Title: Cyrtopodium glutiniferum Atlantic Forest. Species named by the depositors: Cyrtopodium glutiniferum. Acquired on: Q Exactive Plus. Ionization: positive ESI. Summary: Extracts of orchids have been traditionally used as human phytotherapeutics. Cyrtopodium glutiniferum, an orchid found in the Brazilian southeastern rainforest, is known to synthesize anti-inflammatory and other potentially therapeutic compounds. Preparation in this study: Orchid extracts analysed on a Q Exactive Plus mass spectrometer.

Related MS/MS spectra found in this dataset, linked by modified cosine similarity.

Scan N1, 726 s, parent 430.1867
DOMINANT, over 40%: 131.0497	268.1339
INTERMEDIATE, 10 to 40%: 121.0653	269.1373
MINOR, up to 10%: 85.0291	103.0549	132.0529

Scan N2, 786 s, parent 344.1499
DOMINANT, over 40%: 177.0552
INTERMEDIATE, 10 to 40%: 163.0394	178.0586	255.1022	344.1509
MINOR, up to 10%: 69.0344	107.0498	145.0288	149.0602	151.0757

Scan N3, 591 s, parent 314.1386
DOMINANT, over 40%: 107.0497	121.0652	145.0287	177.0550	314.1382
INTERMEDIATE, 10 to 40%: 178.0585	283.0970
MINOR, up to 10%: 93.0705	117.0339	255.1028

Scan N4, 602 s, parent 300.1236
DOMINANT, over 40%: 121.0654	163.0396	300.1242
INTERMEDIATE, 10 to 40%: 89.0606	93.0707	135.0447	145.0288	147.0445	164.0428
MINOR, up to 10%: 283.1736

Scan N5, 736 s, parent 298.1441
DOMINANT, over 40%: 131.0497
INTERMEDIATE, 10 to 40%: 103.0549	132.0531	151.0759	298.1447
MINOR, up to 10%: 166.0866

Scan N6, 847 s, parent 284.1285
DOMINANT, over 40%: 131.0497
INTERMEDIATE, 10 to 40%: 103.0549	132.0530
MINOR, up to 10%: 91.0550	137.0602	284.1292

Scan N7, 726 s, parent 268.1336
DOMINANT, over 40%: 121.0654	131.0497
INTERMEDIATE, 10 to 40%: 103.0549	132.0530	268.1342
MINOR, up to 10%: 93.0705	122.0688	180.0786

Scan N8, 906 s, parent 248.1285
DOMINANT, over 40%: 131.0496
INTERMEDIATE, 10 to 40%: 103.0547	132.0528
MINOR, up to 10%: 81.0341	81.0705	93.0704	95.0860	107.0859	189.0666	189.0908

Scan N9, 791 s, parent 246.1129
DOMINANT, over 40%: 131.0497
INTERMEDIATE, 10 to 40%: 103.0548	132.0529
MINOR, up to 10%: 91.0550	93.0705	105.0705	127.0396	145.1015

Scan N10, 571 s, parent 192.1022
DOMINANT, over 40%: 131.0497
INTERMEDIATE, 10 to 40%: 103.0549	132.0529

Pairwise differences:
N4 to N3: +14.0150, +CH2
N7 to N4: +31.9900, +O2
N7 to N6: +15.9949, +O
N7 to N5: +30.0106, +CH2O
N7 to N1: +162.0531, +C6H10O5
N9 to N6: +38.0156, +C3H2
N5 to N2: +46.0057, +CH2O2
N8 to N5: +50.0157, +C4H2
N10 to N9: +54.0107, +C3H2O

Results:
N3: Level 3: C18H19NO4 | [M+H]+ | feruloyltyramine or isomer | COc1cc(C=CC(=O)NCCc2ccc(O)cc2)ccc1O. Belongs to Phenols.
N4: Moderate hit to n-trans-caffeoyltyramine, O=C(C=Cc1ccc(O)c(O)c1)NCCc1ccc(O)cc1; C17H17NO4 as [M+H]+. The formula is firmer than the structure. Belongs to Phenylpropanoids and polyketides > Cinnamic acids and derivatives.
N7: The ion is C17H18NO2+. Likely class: Cinnamic acids and derivatives.
N6: Main product ions: 137.0602 C8H9O2+, 131.0497 C9H7O+, 103.0549 C8H7+, 91.0550 C7H7+. The ion is C17H18NO3+. Likely class: Cinnamic acids and derivatives.
N5: The ion is C18H20NO3+.
N1: Likely formula C23H27NO7 ([M+H]+, ion C23H28NO7+). Likely class: Organooxygen compounds.
N9: The ion is C14H16NO3+.
N2: The ion is C19H22NO5+.
N8: The ion is C14H18NO3+.
N10: The ion is C11H14NO2+.
